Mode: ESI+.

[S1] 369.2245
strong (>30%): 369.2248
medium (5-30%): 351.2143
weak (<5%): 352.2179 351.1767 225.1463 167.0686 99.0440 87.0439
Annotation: Ion C18H34NaO6+, likely [M+Na]+ of C18H34O6; structure open. (p = 0.98). RT = 2.8 min.
Ranked candidates for C18H34O6 [M+Na]+: Phloionic acid, O=C(O)CCCCCCCC(O)C(O)CCCCCCCC(=O)O 14%; 13-(2,3-dihydroxycyclopentyl)-6,7-dihydroxytridecanoic acid, O=C(O)CCCCC(O)C(O)CCCCCCC1CCC(O)C1O 3%; something else 83%
Peak formulas, by exact mass: 87.0439 C4H7O2+; 99.0440 C5H7O2+; 167.0686 C7H12NaO3+; 225.1463 C11H22NaO3+; 351.2143 C18H32NaO5+; 369.2248 C18H34NaO6+ (precursor)

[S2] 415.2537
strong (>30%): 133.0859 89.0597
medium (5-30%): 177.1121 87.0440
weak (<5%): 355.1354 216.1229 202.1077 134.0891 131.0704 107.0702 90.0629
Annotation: Level 3: C18H38O10 | [M+H]+ | Nonaethylene glycol or isomer | OCCOCCOCCOCCOCCOCCOCCOCCOCCO. RT = 2.8 min.
Peak formulas, by exact mass: 87.0440 C4H7O2+; 89.0597 C4H9O2+; 107.0702 C4H11O3+; 131.0704 C6H11O3+; 133.0859 C6H13O3+; 177.1121 C8H17O4+

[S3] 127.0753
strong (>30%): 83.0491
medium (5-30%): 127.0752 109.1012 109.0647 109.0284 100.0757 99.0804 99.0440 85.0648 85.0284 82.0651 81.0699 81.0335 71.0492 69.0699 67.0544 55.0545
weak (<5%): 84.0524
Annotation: The ion is C7H11O2+. (p = 1.00). RT = 2.9 min.
Peak formulas, by exact mass: 55.0545 C4H7+; 67.0544 C5H7+; 69.0699 C5H9+; 71.0492 C4H7O+; 81.0335 C5H5O+; 81.0699 C6H9+; 83.0491 C5H7O+; 85.0284 C4H5O2+; 85.0648 C5H9O+; 99.0440 C5H7O2+; 99.0804 C6H11O+; 109.0647 C7H9O+; 127.0752 C7H11O2+ (precursor)

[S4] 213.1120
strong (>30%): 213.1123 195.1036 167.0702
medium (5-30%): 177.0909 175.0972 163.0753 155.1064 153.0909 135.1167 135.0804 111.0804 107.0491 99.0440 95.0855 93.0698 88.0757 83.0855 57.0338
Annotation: Ion C11H17O4+, likely [M+H]+ of C11H16O4; structure open. (p = 0.92). RT = 2.9 min.
Ranked candidates for C11H16O4 [M+H]+: 4-(3-hydroxypropyl)-2,6-dimethoxyphenol, COc1cc(CCCO)cc(OC)c1O 38%; something else 62%
Peak formulas, by exact mass: 57.0338 C3H5O+; 83.0855 C6H11+; 93.0698 C7H9+; 95.0855 C7H11+; 99.0440 C5H7O2+; 107.0491 C7H7O+; 111.0804 C7H11O+; 135.0804 C9H11O+; 135.1167 C10H15+; 153.0909 C9H13O2+; 155.1064 C9H15O2+; 163.0753 C10H11O2+; 167.0702 C9H11O3+; 175.0972 C8H15O4+; 177.0909 C11H13O2+; 213.1123 C11H17O4+ (precursor)

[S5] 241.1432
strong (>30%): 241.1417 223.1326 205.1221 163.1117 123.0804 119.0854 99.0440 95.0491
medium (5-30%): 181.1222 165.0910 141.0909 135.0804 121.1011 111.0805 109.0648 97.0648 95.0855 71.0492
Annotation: The ion is C13H21O4+. (p = 0.99). RT = 2.9 min.
Ranked candidates for C13H20O4 [M+H]+: tridecane-2,5,8,11-tetrone, CCC(=O)CCC(=O)CCC(=O)CCC(C)=O 10%; tridecane-2,5,8,12-tetrone, CC(=O)CCCC(=O)CCC(=O)CCC(C)=O 6%; tridecane-2,5,9,12-tetrone, CC(=O)CCC(=O)CCCC(=O)CCC(C)=O 6%; something else 78%
Peak formulas, by exact mass: 71.0492 C4H7O+; 95.0491 C6H7O+; 95.0855 C7H11+; 97.0648 C6H9O+; 99.0440 C5H7O2+; 109.0648 C7H9O+; 111.0805 C7H11O+; 119.0854 C9H11+; 121.1011 C9H13+; 123.0804 C8H11O+; 135.0804 C9H11O+; 141.0909 C8H13O2+; 163.1117 C11H15O+; 165.0910 C10H13O2+; 181.1222 C11H17O2+; 205.1221 C13H17O2+; 223.1326 C13H19O3+; 241.1417 C13H21O4+ (precursor)

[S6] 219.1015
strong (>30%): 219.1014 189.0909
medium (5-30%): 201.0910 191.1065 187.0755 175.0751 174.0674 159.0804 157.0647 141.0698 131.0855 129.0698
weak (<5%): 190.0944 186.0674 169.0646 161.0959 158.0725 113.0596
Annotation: The ion is C13H15O3+. (p = 1.00). RT = 2.9 min.
Peak formulas, by exact mass: 113.0596 C6H9O2+; 129.0698 C10H9+; 131.0855 C10H11+; 141.0698 C11H9+; 157.0647 C11H9O+; 159.0804 C11H11O+; 161.0959 C11H13O+; 169.0646 C12H9O+; 174.0674 C11H10O2+•; 175.0751 C11H11O2+; 187.0755 C12H11O2+; 189.0909 C12H13O2+; 191.1065 C12H15O2+; 201.0910 C13H13O2+; 219.1014 C13H15O3+ (precursor)

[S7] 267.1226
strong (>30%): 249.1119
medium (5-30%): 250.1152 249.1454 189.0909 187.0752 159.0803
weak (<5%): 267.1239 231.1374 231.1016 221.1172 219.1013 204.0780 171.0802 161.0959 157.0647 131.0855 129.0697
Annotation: Ion C14H19O5+, likely [M+H]+ of C14H18O5; structure open. (p = 0.95). RT = 3.0 min.
Peak formulas, by exact mass: 131.0855 C10H11+; 159.0803 C11H11O+; 187.0752 C12H11O2+; 189.0909 C12H13O2+; 219.1013 C13H15O3+; 231.1016 C14H15O3+; 249.1119 C14H17O4+; 267.1239 C14H19O5+ (precursor)

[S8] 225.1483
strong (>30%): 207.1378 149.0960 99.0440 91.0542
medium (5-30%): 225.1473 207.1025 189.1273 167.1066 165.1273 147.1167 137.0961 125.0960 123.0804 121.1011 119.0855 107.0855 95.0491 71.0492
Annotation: Ion C13H21O3+, likely [M+H]+ of C13H20O3; structure open. (p = 0.89). RT = 3.0 min.
Peak formulas, by exact mass: 71.0492 C4H7O+; 91.0542 C7H7+; 95.0491 C6H7O+; 99.0440 C5H7O2+; 107.0855 C8H11+; 119.0855 C9H11+; 121.1011 C9H13+; 123.0804 C8H11O+; 137.0961 C9H13O+; 147.1167 C11H15+; 149.0960 C10H13O+; 165.1273 C11H17O+; 167.1066 C10H15O2+; 189.1273 C13H17O+; 207.1378 C13H19O2+; 225.1473 C13H21O3+ (precursor)

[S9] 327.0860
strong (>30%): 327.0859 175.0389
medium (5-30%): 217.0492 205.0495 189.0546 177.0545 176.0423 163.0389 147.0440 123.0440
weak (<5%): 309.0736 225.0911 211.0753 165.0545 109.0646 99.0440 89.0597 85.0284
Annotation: The ion is C18H15O6+. (p = 1.00). RT = 3.0 min.
Peak formulas, by exact mass: 123.0440 C7H7O2+; 147.0440 C9H7O2+; 163.0389 C9H7O3+; 165.0545 C9H9O3+; 175.0389 C10H7O3+; 177.0545 C10H9O3+; 189.0546 C11H9O3+; 205.0495 C11H9O4+; 211.0753 C14H11O2+; 217.0492 C12H9O4+; 327.0859 C18H15O6+ (precursor)

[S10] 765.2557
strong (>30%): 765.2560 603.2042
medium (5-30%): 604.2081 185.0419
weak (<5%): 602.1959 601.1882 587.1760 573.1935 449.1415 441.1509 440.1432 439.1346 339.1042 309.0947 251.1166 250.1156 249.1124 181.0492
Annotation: Neutral formula C34H46O18 ([M+Na]+); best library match Eleutheroside E, SMILES OCC1OC(Oc2c(OC)cc(C3OCC4C(c5cc(OC)c(OC6OC(CO)C(O)C(O)C6O)c(OC)c5)OCC34)cc2OC)C(O)C(O)C1O. Isomers are not excluded. RT = 3.0 min.
Peak formulas, by exact mass: 181.0492 C9H9O4+; 185.0419 C6H10NaO5+; 309.0947 C13H18NaO7+; 339.1042 C14H20NaO8+; 439.1346 C22H24NaO8+; 440.1432 C22H25NaO8+•; 441.1509 C22H26NaO8+; 449.1415 C20H26NaO10+; 573.1935 C27H34NaO12+; 601.1882 C28H34NaO13+; 603.2042 C28H36NaO13+; 765.2560 C34H46NaO18+ (precursor)

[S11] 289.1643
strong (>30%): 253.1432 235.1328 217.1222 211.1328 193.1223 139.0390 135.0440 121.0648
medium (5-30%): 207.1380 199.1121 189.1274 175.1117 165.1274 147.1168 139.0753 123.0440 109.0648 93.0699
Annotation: Ion C14H25O6+, likely [M+H]+ of C14H24O6; structure open. (p = 0.97). RT = 3.0 min.
Ranked candidates for C14H24O6 [M+H]+: 3,10-dihydroxy-4,9-dimethyldodec-6-enedioic acid, CC(CC=CCC(C)C(O)CC(=O)O)C(O)CC(=O)O 30%; something else 70%
Peak formulas, by exact mass: 93.0699 C7H9+; 109.0648 C7H9O+; 121.0648 C8H9O+; 123.0440 C7H7O2+; 135.0440 C8H7O2+; 139.0390 C7H7O3+; 139.0753 C8H11O2+; 147.1168 C11H15+; 165.1274 C11H17O+; 175.1117 C12H15O+; 189.1274 C13H17O+; 193.1223 C12H17O2+; 199.1121 C14H15O+; 207.1380 C13H19O2+; 211.1328 C12H19O3+; 217.1222 C14H17O2+; 235.1328 C14H19O3+; 253.1432 C14H21O4+

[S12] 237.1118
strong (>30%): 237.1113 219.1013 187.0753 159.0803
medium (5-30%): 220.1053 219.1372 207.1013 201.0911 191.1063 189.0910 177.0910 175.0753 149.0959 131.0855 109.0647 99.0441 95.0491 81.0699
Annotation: Ion C13H17O4+, likely [M+H]+ of C13H16O4; structure open. (p = 0.92). RT = 3.0 min.
Peak formulas, by exact mass: 81.0699 C6H9+; 95.0491 C6H7O+; 99.0441 C5H7O2+; 109.0647 C7H9O+; 131.0855 C10H11+; 149.0959 C10H13O+; 159.0803 C11H11O+; 175.0753 C11H11O2+; 177.0910 C11H13O2+; 187.0753 C12H11O2+; 189.0910 C12H13O2+; 191.1063 C12H15O2+; 201.0911 C13H13O2+; 207.1013 C12H15O3+; 219.1013 C13H15O3+; 237.1113 C13H17O4+ (precursor)

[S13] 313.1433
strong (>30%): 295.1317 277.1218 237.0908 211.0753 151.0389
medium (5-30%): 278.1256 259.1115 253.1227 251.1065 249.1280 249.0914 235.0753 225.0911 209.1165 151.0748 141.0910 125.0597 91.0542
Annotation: The ion is C19H21O4+. (p = 1.00). RT = 3.0 min.
Peak formulas, by exact mass: 91.0542 C7H7+; 125.0597 C7H9O2+; 141.0910 C8H13O2+; 151.0389 C8H7O3+; 151.0748 C9H11O2+; 209.1165 C12H17O3+; 211.0753 C14H11O2+; 225.0911 C15H13O2+; 235.0753 C16H11O2+; 237.0908 C16H13O2+; 249.0914 C17H13O2+; 249.1280 C18H17O+; 251.1065 C17H15O2+; 253.1227 C17H17O2+; 259.1115 C19H15O+; 277.1218 C19H17O2+

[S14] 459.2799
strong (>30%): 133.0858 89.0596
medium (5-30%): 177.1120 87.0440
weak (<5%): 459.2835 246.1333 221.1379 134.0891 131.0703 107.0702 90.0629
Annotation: [M+H]+ of C20H42O11. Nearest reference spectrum decaethylene glycol, OCCOCCOCCOCCOCCOCCOCCOCCOCCOCCO; the fit is partial, so an isomer is as likely. RT = 3.0 min.
Peak formulas, by exact mass: 87.0440 C4H7O2+; 89.0596 C4H9O2+; 107.0702 C4H11O3+; 131.0703 C6H11O3+; 133.0858 C6H13O3+; 177.1120 C8H17O4+; 221.1379 C10H21O5+; 459.2835 C20H43O11+ (precursor)

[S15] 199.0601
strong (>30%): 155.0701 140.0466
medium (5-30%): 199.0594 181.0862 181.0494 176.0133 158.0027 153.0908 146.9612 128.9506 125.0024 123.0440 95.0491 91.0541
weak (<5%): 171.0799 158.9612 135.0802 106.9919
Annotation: C9H10O5, [M+H]+: Syringic acid or an isomer (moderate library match). COc1cc(C(=O)O)cc(OC)c1O. RT = 3.0 min.
Peak formulas, by exact mass: 95.0491 C6H7O+; 123.0440 C7H7O2+; 140.0466 C7H8O3+•; 155.0701 C8H11O3+; 181.0494 C9H9O4+; 199.0594 C9H11O5+ (precursor)

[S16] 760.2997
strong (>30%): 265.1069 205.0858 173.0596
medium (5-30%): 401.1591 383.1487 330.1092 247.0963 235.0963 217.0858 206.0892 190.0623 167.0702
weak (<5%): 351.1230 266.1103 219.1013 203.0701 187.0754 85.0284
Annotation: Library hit: Eleutheroside E; C34H46O18; [M+NH4]+; OC1C(Oc2c(OC)cc(C3OCC4C(c5cc(OC)c(OC6OC(CO)C(O)C(O)C6O)c(OC)c5)OCC34)cc2OC)OC(CO)C(O)C1O. Isomers are not excluded. RT = 3.1 min.
Peak formulas, by exact mass: 85.0284 C4H5O2+; 167.0702 C9H11O3+; 173.0596 C11H9O2+; 187.0754 C12H11O2+; 203.0701 C12H11O3+; 205.0858 C12H13O3+; 217.0858 C13H13O3+; 219.1013 C13H15O3+; 235.0963 C13H15O4+; 247.0963 C14H15O4+; 265.1069 C14H17O5+; 383.1487 C22H23O6+; 401.1591 C22H25O7+

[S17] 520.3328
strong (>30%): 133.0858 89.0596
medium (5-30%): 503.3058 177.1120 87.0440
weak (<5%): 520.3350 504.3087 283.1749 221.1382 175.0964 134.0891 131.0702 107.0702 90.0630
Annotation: Level 2: undecaethylene glycol | C22H46O12 | [M+NH4]+ | OCCOCCOCCOCCOCCOCCOCCOCCOCCOCCOCCO. RT = 3.1 min.
Peak formulas, by exact mass: 87.0440 C4H7O2+; 89.0596 C4H9O2+; 131.0702 C6H11O3+; 133.0858 C6H13O3+; 175.0964 C8H15O4+; 177.1120 C8H17O4+; 221.1382 C10H21O5+; 503.3058 C22H47O12+; 520.3350 C22H50NO12+ (precursor)

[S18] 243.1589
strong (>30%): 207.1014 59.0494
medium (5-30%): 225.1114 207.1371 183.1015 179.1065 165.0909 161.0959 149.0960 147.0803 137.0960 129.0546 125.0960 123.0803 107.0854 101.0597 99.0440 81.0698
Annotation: The ion is C13H23O4+. (p = 0.96). RT = 3.1 min.
Peak formulas, by exact mass: 59.0494 C3H7O+; 81.0698 C6H9+; 99.0440 C5H7O2+; 101.0597 C5H9O2+; 107.0854 C8H11+; 123.0803 C8H11O+; 129.0546 C6H9O3+; 137.0960 C9H13O+; 147.0803 C10H11O+; 149.0960 C10H13O+; 161.0959 C11H13O+; 165.0909 C10H13O2+; 179.1065 C11H15O2+; 183.1015 C10H15O3+; 207.1371 C13H19O2+

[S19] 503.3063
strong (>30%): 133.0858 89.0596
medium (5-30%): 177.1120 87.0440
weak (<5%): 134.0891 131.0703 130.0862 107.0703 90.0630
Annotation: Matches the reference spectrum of undecaethylene glycol. Formula C22H46O12, ion [M+H]+, structure OCCOCCOCCOCCOCCOCCOCCOCCOCCOCCOCCO. Possibly an in-source product of S17. RT = 3.1 min.
Peak formulas, by exact mass: 87.0440 C4H7O2+; 89.0596 C4H9O2+; 107.0703 C4H11O3+; 131.0703 C6H11O3+; 133.0858 C6H13O3+; 177.1120 C8H17O4+

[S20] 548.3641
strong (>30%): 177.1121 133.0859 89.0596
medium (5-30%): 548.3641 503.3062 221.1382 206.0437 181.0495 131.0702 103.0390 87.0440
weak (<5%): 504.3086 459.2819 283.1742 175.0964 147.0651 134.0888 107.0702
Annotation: Ion C24H54NO12+, likely [M+NH4]+ of C24H50O12; structure open. (p = 0.92). RT = 3.1 min.
Ranked candidates for C24H50O12 [M+NH4]+: CCOCCOCCOCCOCCOCCOCCOCCOCCOCCOCCOCCO (in silico) 13%; something else 87%
Peak formulas, by exact mass: 87.0440 C4H7O2+; 89.0596 C4H9O2+; 103.0390 C4H7O3+; 131.0702 C6H11O3+; 133.0859 C6H13O3+; 177.1121 C8H17O4+; 181.0495 C9H9O4+; 206.0437 C10H8NO4+; 221.1382 C10H21O5+; 503.3062 C22H47O12+; 548.3641 C24H54NO12+ (precursor)

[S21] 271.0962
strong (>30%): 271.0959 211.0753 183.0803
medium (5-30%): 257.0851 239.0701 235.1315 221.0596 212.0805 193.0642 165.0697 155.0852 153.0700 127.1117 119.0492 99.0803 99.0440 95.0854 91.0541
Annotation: Ion C16H15O4+, likely [M+H]+ of C16H14O4; structure open. (p = 0.92). RT = 3.1 min.
Ranked candidates for C16H14O4 [M+H]+: COc1cc(C=Cc2ccc(O)c(C=O)c2)ccc1O 12%; COc1cc(C=Cc2ccc(O)cc2)cc(C=O)c1O (in silico) 5%; something else 83%
Peak formulas, by exact mass: 91.0541 C7H7+; 99.0440 C5H7O2+; 119.0492 C8H7O+; 153.0700 C12H9+; 155.0852 C12H11+; 165.0697 C13H9+; 183.0803 C13H11O+; 193.0642 C14H9O+; 211.0753 C14H11O2+; 221.0596 C15H9O2+; 239.0701 C15H11O3+; 271.0959 C16H15O4+ (precursor)

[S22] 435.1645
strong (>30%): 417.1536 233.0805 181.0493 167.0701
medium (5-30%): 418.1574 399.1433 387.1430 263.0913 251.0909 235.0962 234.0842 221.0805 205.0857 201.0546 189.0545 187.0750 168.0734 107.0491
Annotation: Ion C22H27O9+, likely [M+H]+ of C22H26O9; structure open. (p = 1.00). RT = 3.2 min.
Ranked candidates for C22H26O9 [M+H]+: Ciwujiatone, COc1cc(C(=O)C2COC(c3cc(OC)c(O)c(OC)c3)C2CO)cc(OC)c1O 45%; COc1cc(C2OCC3C2COC3(O)c2cc(OC)c(O)c(OC)c2)cc(OC)c1O (in silico) 3%; something else 52%
Peak formulas, by exact mass: 107.0491 C7H7O+; 167.0701 C9H11O3+; 181.0493 C9H9O4+; 187.0750 C12H11O2+; 189.0545 C11H9O3+; 201.0546 C12H9O3+; 205.0857 C12H13O3+; 221.0805 C12H13O4+; 233.0805 C13H13O4+; 235.0962 C13H15O4+; 251.0909 C13H15O5+; 263.0913 C14H15O5+; 387.1430 C21H23O7+; 399.1433 C22H23O7+; 417.1536 C22H25O8+

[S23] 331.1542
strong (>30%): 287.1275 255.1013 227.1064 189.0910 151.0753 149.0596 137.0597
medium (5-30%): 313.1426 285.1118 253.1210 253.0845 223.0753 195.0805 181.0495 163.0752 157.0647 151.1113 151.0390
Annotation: The ion is C19H23O5+. (p = 1.00). RT = 3.2 min.
Peak formulas, by exact mass: 137.0597 C8H9O2+; 149.0596 C9H9O2+; 151.0390 C8H7O3+; 151.0753 C9H11O2+; 151.1113 C10H15O+; 157.0647 C11H9O+; 163.0752 C10H11O2+; 181.0495 C9H9O4+; 189.0910 C12H13O2+; 195.0805 C14H11O+; 227.1064 C15H15O2+; 255.1013 C16H15O3+; 285.1118 C17H17O4+; 287.1275 C17H19O4+; 313.1426 C19H21O4+

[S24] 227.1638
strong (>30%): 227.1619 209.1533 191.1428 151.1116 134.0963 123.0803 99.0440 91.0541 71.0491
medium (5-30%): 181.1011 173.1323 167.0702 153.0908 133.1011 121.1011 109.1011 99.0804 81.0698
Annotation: The ion is C13H23O3+. (p = 1.00). RT = 3.2 min.
Peak formulas, by exact mass: 71.0491 C4H7O+; 81.0698 C6H9+; 91.0541 C7H7+; 99.0440 C5H7O2+; 99.0804 C6H11O+; 109.1011 C8H13+; 121.1011 C9H13+; 123.0803 C8H11O+; 133.1011 C10H13+; 151.1116 C10H15O+; 153.0908 C9H13O2+; 173.1323 C13H17+; 191.1428 C13H19O+; 209.1533 C13H21O2+; 227.1619 C13H23O3+ (precursor)

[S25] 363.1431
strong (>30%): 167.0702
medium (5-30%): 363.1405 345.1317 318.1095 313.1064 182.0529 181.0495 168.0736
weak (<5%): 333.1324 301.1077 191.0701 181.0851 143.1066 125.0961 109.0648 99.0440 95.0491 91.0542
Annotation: Ion C19H23O7+, likely [M+H]+ of C19H22O7; structure open. (p = 0.97). RT = 3.2 min.
Peak formulas, by exact mass: 143.1066 C8H15O2+; 167.0702 C9H11O3+; 181.0495 C9H9O4+; 313.1064 C18H17O5+; 318.1095 C17H18O6+•; 333.1324 C18H21O6+; 363.1405 C19H23O7+ (precursor)

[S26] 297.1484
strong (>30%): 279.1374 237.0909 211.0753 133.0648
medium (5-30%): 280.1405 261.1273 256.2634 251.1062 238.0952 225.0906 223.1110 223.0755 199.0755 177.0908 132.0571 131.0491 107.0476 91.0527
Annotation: The ion is C19H21O3+. (p = 0.98). RT = 3.2 min.
Peak formulas, by exact mass: 131.0491 C9H7O+; 132.0571 C9H8O+•; 133.0648 C9H9O+; 177.0908 C11H13O2+; 199.0755 C13H11O2+; 211.0753 C14H11O2+; 223.0755 C15H11O2+; 223.1110 C16H15O+; 225.0906 C15H13O2+; 237.0909 C16H13O2+; 251.1062 C17H15O2+; 261.1273 C19H17O+; 279.1374 C19H19O2+

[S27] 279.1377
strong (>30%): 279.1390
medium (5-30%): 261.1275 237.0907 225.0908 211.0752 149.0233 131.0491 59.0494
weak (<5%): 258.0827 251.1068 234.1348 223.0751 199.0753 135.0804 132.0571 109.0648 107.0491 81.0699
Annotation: The ion is C19H19O2+. (p = 1.00). RT = 3.2 min.
Peak formulas, by exact mass: 59.0494 C3H7O+; 81.0699 C6H9+; 107.0491 C7H7O+; 109.0648 C7H9O+; 131.0491 C9H7O+; 132.0571 C9H8O+•; 135.0804 C9H11O+; 199.0753 C13H11O2+; 211.0752 C14H11O2+; 223.0751 C15H11O2+; 225.0908 C15H13O2+; 237.0907 C16H13O2+; 251.1068 C17H15O2+; 261.1275 C19H17O+; 279.1390 C19H19O2+ (precursor)

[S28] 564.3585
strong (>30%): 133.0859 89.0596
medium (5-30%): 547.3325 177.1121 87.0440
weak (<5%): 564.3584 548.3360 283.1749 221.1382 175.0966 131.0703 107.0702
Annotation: C24H50O13, seen as [M+NH4]+. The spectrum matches dodecaethylene glycol, OCCOCCOCCOCCOCCOCCOCCOCCOCCOCCOCCOCCO (MSI level 2). RT = 3.2 min.
Peak formulas, by exact mass: 87.0440 C4H7O2+; 89.0596 C4H9O2+; 131.0703 C6H11O3+; 133.0859 C6H13O3+; 175.0966 C8H15O4+; 177.1121 C8H17O4+; 221.1382 C10H21O5+; 547.3325 C24H51O13+; 564.3584 C24H54NO13+ (precursor)

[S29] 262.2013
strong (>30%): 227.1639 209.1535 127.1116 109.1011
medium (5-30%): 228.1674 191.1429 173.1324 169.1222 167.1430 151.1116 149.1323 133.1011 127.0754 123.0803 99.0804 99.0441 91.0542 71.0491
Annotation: Ion C13H28NO4+, likely [M+NH4]+ of C13H24O4; structure open. (p = 0.99). RT = 3.2 min.
Ranked candidates for C13H24O4 [M+NH4]+: CC(=O)CCC(O)C1(C)CCC(C(C)(C)O)O1 11%; something else 89%
Peak formulas, by exact mass: 71.0491 C4H7O+; 91.0542 C7H7+; 99.0441 C5H7O2+; 99.0804 C6H11O+; 109.1011 C8H13+; 123.0803 C8H11O+; 127.0754 C7H11O2+; 127.1116 C8H15O+; 133.1011 C10H13+; 149.1323 C11H17+; 151.1116 C10H15O+; 167.1430 C11H19O+; 169.1222 C10H17O2+; 173.1324 C13H17+; 191.1429 C13H19O+; 209.1535 C13H21O2+; 227.1639 C13H23O3+

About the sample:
Source given for the study: built environment
Mass spectrometer: Q Exactive
Study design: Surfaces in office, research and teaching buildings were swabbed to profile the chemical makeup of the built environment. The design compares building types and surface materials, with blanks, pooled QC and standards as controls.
Run details: method: C18 positive ESI Q Exactive Plus; extract: 50% ethanol; surface location: building_door_handle; material: metal surface swab; setting: office building
Project: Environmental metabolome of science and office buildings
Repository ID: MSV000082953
